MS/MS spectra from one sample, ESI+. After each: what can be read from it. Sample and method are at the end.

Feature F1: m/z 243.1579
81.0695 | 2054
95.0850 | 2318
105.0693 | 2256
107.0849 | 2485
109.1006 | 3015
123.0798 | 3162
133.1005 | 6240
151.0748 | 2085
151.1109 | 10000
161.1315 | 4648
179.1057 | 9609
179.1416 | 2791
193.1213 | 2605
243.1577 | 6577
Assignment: C13H23O4+; most likely C13H22O4 as [M+H]+. No structure assigned. RT 430 s.
Fragment ions: 81.0695 = C6H9+; 95.0850 = C7H11+; 105.0693 = C8H9+; 107.0849 = C8H11+; 109.1006 = C8H13+; 123.0798 = C8H11O+; 133.1005 = C10H13+; 151.1109 = C10H15O+ (C3H8O3 lost); 161.1315 = C12H17+ (CH6O4 lost); 179.1057 = C11H15O2+ (C2H8O2 lost); 179.1416 = C12H19O+ (CH2O2 + H2O lost); 193.1213 = C12H17O2+ (CH6O2 lost); 243.1577 = C13H23O4+ precursor

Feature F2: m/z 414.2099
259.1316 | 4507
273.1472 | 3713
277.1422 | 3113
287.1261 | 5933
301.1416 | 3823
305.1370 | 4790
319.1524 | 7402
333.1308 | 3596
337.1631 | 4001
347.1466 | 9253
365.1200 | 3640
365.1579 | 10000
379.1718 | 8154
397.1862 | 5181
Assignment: C20H32NO8+; most likely C20H28O8 as [M+NH4]+. No structure assigned. RT 430 s.
Fragment ions: 273.1472 = C17H21O3+; 277.1422 = C16H21O4+; 287.1261 = C17H19O4+; 301.1416 = C18H21O4+; 305.1370 = C17H21O5+; 319.1524 = C18H23O5+ (C2H9NO3 lost); 333.1308 = C18H21O6+ (C2H11NO2 lost); 337.1631 = C18H25O6+ (C2H7NO2 lost); 347.1466 = C19H23O6+ (CH9NO2 lost); 365.1579 = C19H25O7+ (CH7NO lost)

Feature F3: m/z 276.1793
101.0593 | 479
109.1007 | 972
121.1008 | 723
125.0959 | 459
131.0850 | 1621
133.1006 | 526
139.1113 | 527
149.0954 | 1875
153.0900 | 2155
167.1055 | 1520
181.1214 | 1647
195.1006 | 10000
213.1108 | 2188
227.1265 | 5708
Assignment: C13H26NO5+; most likely C13H22O5 as [M+NH4]+. No structure assigned. RT 431 s.
Fragment ions: 101.0593 = C5H9O2+; 109.1007 = C8H13+; 121.1008 = C9H13+; 125.0959 = C8H13O+; 131.0850 = C10H11+; 133.1006 = C10H13+; 139.1113 = C9H15O+; 149.0954 = C10H13O+; 167.1055 = C10H15O2+; 181.1214 = C11H17O2+ (C2H9NO3 lost); 195.1006 = C11H15O3+ (C2H11NO2 lost); 213.1108 = C11H17O4+ (C2H9NO lost); 227.1265 = C12H19O4+ (CH7NO lost)

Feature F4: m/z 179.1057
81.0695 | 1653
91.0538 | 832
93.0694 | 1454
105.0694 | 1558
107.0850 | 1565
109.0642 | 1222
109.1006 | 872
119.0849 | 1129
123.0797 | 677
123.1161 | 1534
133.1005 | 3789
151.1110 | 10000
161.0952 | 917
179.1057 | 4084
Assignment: Ion formula C11H15O2+; adduct and structure open. RT 431 s.
Fragment ions: 81.0695 = C6H9+ (C5H6O2 lost); 91.0538 = C7H7+ (C4H8O2 lost); 93.0694 = C7H9+ (C4H6O2 lost); 105.0694 = C8H9+ (C3H6O2 lost); 107.0850 = C8H11+ (C3H4O2 lost); 109.0642 = C7H9O+ (C4H6O lost); 109.1006 = C8H13+ (C3H2O2 lost); 119.0849 = C9H11+ (C2H4O2 lost); 123.0797 = C8H11O+ (C3H4O lost); 123.1161 = C9H15+ (C2O2 lost); 133.1005 = C10H13+ (CH2O2 lost); 151.1110 = C10H15O+ (CO lost); 161.0952 = C11H13O+ (H2O lost); 179.1057 = C11H15O2+ precursor

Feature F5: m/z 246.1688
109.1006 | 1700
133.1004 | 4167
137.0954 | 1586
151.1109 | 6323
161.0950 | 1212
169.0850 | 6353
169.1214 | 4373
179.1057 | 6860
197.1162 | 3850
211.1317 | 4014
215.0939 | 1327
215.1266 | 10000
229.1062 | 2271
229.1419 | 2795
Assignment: Ion formula C12H24NO4+; adduct and structure open. RT 432 s.
Fragment ions: 109.1006 = C8H13+; 133.1004 = C10H13+; 137.0954 = C9H13O+; 151.1109 = C10H15O+ (C2H9NO3 lost); 161.0950 = C11H13O+ (CH11NO3 lost); 169.0850 = C9H13O3+ (C3H11NO lost); 169.1214 = C10H17O2+ (C2H7NO2 lost); 179.1057 = C11H15O2+ (CH9NO2 lost); 197.1162 = C11H17O3+ (CH7NO lost); 211.1317 = C12H19O3+ (H2O + NH3 lost); 215.1266 = C11H19O4+ (CH5N lost); 229.1419 = C12H21O4+ (NH3 lost)

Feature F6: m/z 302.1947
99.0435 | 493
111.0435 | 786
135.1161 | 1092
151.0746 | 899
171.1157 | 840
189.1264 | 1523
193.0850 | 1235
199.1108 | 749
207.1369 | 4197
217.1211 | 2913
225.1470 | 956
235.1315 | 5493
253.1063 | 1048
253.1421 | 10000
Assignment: Ion formula C15H28NO5+; adduct and structure open. RT 432 s.
Fragment ions: 99.0435 = C5H7O2+; 111.0435 = C6H7O2+; 135.1161 = C10H15+; 151.0746 = C9H11O2+; 171.1157 = C13H15+; 189.1264 = C13H17O+; 199.1108 = C14H15O+; 207.1369 = C13H19O2+ (C2H9NO3 lost); 217.1211 = C14H17O2+ (CH11NO3 lost); 225.1470 = C13H21O3+ (C2H7NO2 lost); 235.1315 = C14H19O3+ (CH9NO2 lost); 253.1421 = C14H21O4+ (CH7NO lost)

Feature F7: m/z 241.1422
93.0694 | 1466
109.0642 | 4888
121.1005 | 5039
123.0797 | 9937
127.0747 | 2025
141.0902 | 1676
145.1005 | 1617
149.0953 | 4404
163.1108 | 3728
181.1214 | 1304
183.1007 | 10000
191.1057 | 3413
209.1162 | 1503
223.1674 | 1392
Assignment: Ion formula C13H21O4+; adduct and structure open. RT 432 s.
Fragment ions: 93.0694 = C7H9+; 109.0642 = C7H9O+; 121.1005 = C9H13+; 123.0797 = C8H11O+; 127.0747 = C7H11O2+; 141.0902 = C8H13O2+; 145.1005 = C11H13+ (C2H8O4 lost); 149.0953 = C10H13O+ (C3H8O3 lost); 163.1108 = C11H15O+ (C2H6O3 lost); 181.1214 = C11H17O2+ (C2H4O2 lost); 183.1007 = C10H15O3+ (C3H6O lost); 191.1057 = C12H15O2+ (CH6O2 lost); 209.1162 = C12H17O3+ (CH4O lost)

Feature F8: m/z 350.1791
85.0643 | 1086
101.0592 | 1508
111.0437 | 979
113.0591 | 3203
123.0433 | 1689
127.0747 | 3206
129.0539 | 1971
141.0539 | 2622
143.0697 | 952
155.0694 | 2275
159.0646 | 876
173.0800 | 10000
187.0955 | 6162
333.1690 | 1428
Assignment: C15H28NO8+; most likely C15H24O8 as [M+NH4]+. No structure assigned. RT 432 s.
Fragment ions: 85.0643 = C5H9O+; 101.0592 = C5H9O2+; 111.0437 = C6H7O2+; 113.0591 = C6H9O2+; 123.0433 = C7H7O2+; 127.0747 = C7H11O2+; 129.0539 = C6H9O3+; 141.0539 = C7H9O3+; 143.0697 = C7H11O3+; 155.0694 = C8H11O3+; 159.0646 = C7H11O4+; 173.0800 = C8H13O4+; 187.0955 = C9H15O4+

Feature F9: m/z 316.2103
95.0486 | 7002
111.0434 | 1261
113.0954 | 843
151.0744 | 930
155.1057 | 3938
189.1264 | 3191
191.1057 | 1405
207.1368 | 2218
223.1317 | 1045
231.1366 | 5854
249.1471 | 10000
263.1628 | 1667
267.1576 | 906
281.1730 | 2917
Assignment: Ion formula C16H30NO5+; adduct and structure open. RT 432 s.
Fragment ions: 95.0486 = C6H7O+; 111.0434 = C6H7O2+; 113.0954 = C7H13O+; 151.0744 = C9H11O2+; 155.1057 = C9H15O2+; 189.1264 = C13H17O+; 207.1368 = C13H19O2+; 223.1317 = C13H19O3+ (C3H11NO2 lost); 231.1366 = C15H19O2+ (CH11NO3 lost); 249.1471 = C15H21O3+ (CH9NO2 lost); 263.1628 = C16H23O3+ (2 H2O + NH3 lost); 267.1576 = C15H23O4+ (CH7NO lost); 281.1730 = C16H25O4+ (H2O + NH3 lost)

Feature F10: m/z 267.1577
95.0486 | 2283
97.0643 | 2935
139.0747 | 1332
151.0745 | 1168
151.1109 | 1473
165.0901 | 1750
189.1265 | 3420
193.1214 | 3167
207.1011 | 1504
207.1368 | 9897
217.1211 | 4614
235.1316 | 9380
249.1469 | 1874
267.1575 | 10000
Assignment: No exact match. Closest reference: Methyl jasmonate, CCC=CCC1C(=O)CCC1CC(=O)OC ([M+H]+ 225.1485), shifted by +42.0106 (+C2H2O). That gives C15H22O4 ([M+H]+). The scaffold is a hypothesis. RT 432 s.
Fragment ions: 95.0486 = C6H7O+; 97.0643 = C6H9O+; 139.0747 = C8H11O2+; 151.0745 = C9H11O2+; 151.1109 = C10H15O+; 165.0901 = C10H13O2+; 189.1265 = C13H17O+ (C2H6O3 lost); 193.1214 = C12H17O2+ (C3H6O2 lost); 207.1011 = C12H15O3+ (C3H8O lost); 207.1368 = C13H19O2+ (C2H4O2 lost); 217.1211 = C14H17O2+ (CH6O2 lost); 235.1316 = C14H19O3+ (CH4O lost); 249.1469 = C15H21O3+ (H2O lost); 267.1575 = C15H23O4+ precursor

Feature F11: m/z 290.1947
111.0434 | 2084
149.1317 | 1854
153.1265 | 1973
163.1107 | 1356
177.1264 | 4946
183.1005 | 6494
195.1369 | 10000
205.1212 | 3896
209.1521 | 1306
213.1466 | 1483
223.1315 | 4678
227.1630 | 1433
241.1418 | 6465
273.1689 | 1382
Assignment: C14H28NO5+; most likely C14H24O5 as [M+NH4]+. No structure assigned. RT 433 s.
Fragment ions: 111.0434 = C6H7O2+; 149.1317 = C11H17+; 153.1265 = C10H17O+; 163.1107 = C11H15O+; 177.1264 = C12H17O+; 195.1369 = C12H19O2+ (C2H9NO3 lost); 205.1212 = C13H17O2+ (CH11NO3 lost); 209.1521 = C13H21O2+ (CH7NO3 lost); 213.1466 = C12H21O3+ (C2H7NO2 lost); 223.1315 = C13H19O3+ (CH9NO2 lost); 227.1630 = C13H23O3+ (CH5NO2 lost); 241.1418 = C13H21O4+ (CH7NO lost); 273.1689 = C14H25O5+ (NH3 lost)

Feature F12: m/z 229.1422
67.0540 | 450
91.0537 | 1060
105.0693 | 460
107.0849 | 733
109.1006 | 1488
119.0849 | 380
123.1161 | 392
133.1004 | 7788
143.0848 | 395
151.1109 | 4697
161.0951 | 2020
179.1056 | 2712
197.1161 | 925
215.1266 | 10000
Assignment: Ion formula C12H21O4+; adduct and structure open. RT 434 s.
Fragment ions: 67.0540 = C5H7+; 91.0537 = C7H7+; 105.0693 = C8H9+; 107.0849 = C8H11+; 109.1006 = C8H13+; 133.1004 = C10H13+ (C2H8O4 lost); 151.1109 = C10H15O+ (C2H6O3 lost); 161.0951 = C11H13O+ (CH8O3 lost); 179.1056 = C11H15O2+ (CH6O2 lost); 197.1161 = C11H17O3+ (CH4O lost); 215.1266 = C11H19O4+ (CH2 lost)

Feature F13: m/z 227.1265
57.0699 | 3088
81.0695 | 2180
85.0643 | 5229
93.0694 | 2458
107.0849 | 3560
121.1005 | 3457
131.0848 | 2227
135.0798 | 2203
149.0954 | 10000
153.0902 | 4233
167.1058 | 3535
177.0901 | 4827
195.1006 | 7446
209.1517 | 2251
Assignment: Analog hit: Methyl jasmonate | CCC=CCC1C(=O)CCC1CC(=O)OC | [M+H]+ | delta +1.9793 | +O -CH2. Likely C12H18O4, observed as [M+H]+. Treat the relationship as a lead only. RT 434 s.
Fragment ions: 57.0699 = C4H9+; 81.0695 = C6H9+; 85.0643 = C5H9O+; 93.0694 = C7H9+; 107.0849 = C8H11+; 121.1005 = C9H13+; 131.0848 = C10H11+ (C2H8O4 lost); 135.0798 = C9H11O+ (C3H8O3 lost); 149.0954 = C10H13O+ (C2H6O3 lost); 153.0902 = C9H13O2+ (C3H6O2 lost); 167.1058 = C10H15O2+ (C2H4O2 lost); 177.0901 = C11H13O2+ (CH6O2 lost); 195.1006 = C11H15O3+ (CH4O lost)

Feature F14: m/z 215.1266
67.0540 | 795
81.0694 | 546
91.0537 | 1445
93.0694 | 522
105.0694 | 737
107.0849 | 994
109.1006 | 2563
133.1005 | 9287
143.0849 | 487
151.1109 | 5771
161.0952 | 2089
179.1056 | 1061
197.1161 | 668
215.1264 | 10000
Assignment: Ion formula C11H19O4+; adduct and structure open. RT 434 s.
Fragment ions: 67.0540 = C5H7+; 81.0694 = C6H9+; 91.0537 = C7H7+; 93.0694 = C7H9+; 105.0694 = C8H9+; 107.0849 = C8H11+; 109.1006 = C8H13+; 133.1005 = C10H13+ (CH6O4 lost); 143.0849 = C11H11+ (H8O4 lost); 151.1109 = C10H15O+ (CH2O2 + H2O lost); 161.0952 = C11H13O+ (3 H2O lost); 179.1056 = C11H15O2+ (2 H2O lost); 197.1161 = C11H17O3+ (H2O lost); 215.1264 = C11H19O4+ precursor

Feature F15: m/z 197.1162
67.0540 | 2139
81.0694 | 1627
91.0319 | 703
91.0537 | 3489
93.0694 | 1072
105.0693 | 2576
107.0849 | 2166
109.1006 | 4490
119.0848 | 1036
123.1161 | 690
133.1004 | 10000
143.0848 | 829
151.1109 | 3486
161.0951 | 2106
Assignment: Ion formula C11H17O3+; adduct and structure open. RT 434 s.
Fragment ions: 67.0540 = C5H7+; 81.0694 = C6H9+; 91.0537 = C7H7+; 93.0694 = C7H9+; 105.0693 = C8H9+ (C3H8O3 lost); 107.0849 = C8H11+ (C3H6O3 lost); 109.1006 = C8H13+ (C3H4O3 lost); 119.0848 = C9H11+ (C2H6O3 lost); 123.1161 = C9H15+ (C2H2O3 lost); 133.1004 = C10H13+ (CH2O2 + H2O lost); 143.0848 = C11H11+ (3 H2O lost); 151.1109 = C10H15O+ (CH2O2 lost); 161.0951 = C11H13O+ (2 H2O lost)

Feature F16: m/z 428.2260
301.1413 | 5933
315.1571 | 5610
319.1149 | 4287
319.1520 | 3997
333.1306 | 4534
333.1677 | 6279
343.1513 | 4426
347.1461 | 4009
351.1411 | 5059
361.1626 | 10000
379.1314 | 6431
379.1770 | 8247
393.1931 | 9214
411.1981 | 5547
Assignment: C21H34NO8+; most likely C21H30O8 as [M+NH4]+. No structure assigned. RT 434 s.
Fragment ions: 301.1413 = C18H21O4+; 315.1571 = C19H23O4+; 319.1520 = C18H23O5+; 333.1306 = C18H21O6+ (C3H13NO2 lost); 333.1677 = C19H25O5+ (C2H9NO3 lost); 343.1513 = C20H23O5+ (CH11NO3 lost); 347.1461 = C19H23O6+ (C2H11NO2 lost); 351.1411 = C18H23O7+ (C3H11NO lost); 361.1626 = C20H25O6+ (CH9NO2 lost); 411.1981 = C21H31O8+ (NH3 lost)

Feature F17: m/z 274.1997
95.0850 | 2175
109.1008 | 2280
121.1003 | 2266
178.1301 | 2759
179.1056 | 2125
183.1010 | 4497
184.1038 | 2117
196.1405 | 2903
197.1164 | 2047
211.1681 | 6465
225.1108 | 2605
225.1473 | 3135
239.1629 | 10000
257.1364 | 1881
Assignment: C14H28NO4+; most likely C14H24O4 as [M+NH4]+. No structure assigned. RT 434 s.
Fragment ions: 95.0850 = C7H11+; 109.1008 = C8H13+; 121.1003 = C9H13+; 179.1056 = C11H15O2+ (C3H13NO2 lost); 197.1164 = C11H17O3+ (C3H11NO lost); 211.1681 = C13H23O2+ (CH5NO2 lost); 225.1473 = C13H21O3+ (CH7NO lost); 239.1629 = C14H23O3+ (H2O + NH3 lost)

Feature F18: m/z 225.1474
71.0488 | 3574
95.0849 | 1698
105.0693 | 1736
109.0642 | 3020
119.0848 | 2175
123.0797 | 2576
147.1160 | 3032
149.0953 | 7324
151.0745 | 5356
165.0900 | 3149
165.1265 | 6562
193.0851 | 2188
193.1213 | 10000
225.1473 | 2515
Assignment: Ion formula C13H21O3+; adduct and structure open. RT 435 s.
Fragment ions: 71.0488 = C4H7O+; 95.0849 = C7H11+; 105.0693 = C8H9+; 109.0642 = C7H9O+; 119.0848 = C9H11+; 123.0797 = C8H11O+; 147.1160 = C11H15+ (C2H6O3 lost); 149.0953 = C10H13O+ (C3H8O2 lost); 151.0745 = C9H11O2+ (C4H10O lost); 165.0900 = C10H13O2+ (C3H8O lost); 165.1265 = C11H17O+ (C2H4O2 lost); 193.1213 = C12H17O2+ (CH4O lost); 225.1473 = C13H21O3+ precursor

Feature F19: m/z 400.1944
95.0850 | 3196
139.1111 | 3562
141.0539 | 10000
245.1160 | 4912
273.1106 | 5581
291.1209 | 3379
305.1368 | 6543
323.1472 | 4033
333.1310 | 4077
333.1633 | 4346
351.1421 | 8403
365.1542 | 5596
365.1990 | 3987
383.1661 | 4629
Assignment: C19H30NO8+; most likely C19H26O8 as [M+NH4]+. No structure assigned. RT 435 s.
Fragment ions: 95.0850 = C7H11+; 139.1111 = C9H15O+; 141.0539 = C7H9O3+; 273.1106 = C16H17O4+; 291.1209 = C16H19O5+; 305.1368 = C17H21O5+ (C2H9NO3 lost); 323.1472 = C17H23O6+ (C2H7NO2 lost); 333.1310 = C18H21O6+ (CH9NO2 lost); 351.1421 = C18H23O7+ (CH7NO lost)

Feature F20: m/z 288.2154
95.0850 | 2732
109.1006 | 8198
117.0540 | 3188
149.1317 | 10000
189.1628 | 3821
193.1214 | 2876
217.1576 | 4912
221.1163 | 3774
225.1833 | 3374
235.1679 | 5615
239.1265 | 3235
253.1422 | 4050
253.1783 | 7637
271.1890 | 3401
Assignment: C15H30NO4+; most likely C15H26O4 as [M+NH4]+. No structure assigned. RT 435 s.
Fragment ions: 95.0850 = C7H11+; 109.1006 = C8H13+; 117.0540 = C5H9O3+; 149.1317 = C11H17+; 189.1628 = C14H21+ (CH9NO4 lost); 193.1214 = C12H17O2+ (C3H13NO2 lost); 217.1576 = C15H21O+ (H9NO3 lost); 225.1833 = C14H25O2+ (CH5NO2 lost); 235.1679 = C15H23O2+ (2 H2O + NH3 lost); 253.1783 = C15H25O3+ (H2O + NH3 lost); 271.1890 = C15H27O4+ (NH3 lost)

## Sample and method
Source given for the study: environmental samples
Method: laboratory 30
Material: algae extract 15% in marine DOM
Extract: PPL solid-phase extraction
Dataset: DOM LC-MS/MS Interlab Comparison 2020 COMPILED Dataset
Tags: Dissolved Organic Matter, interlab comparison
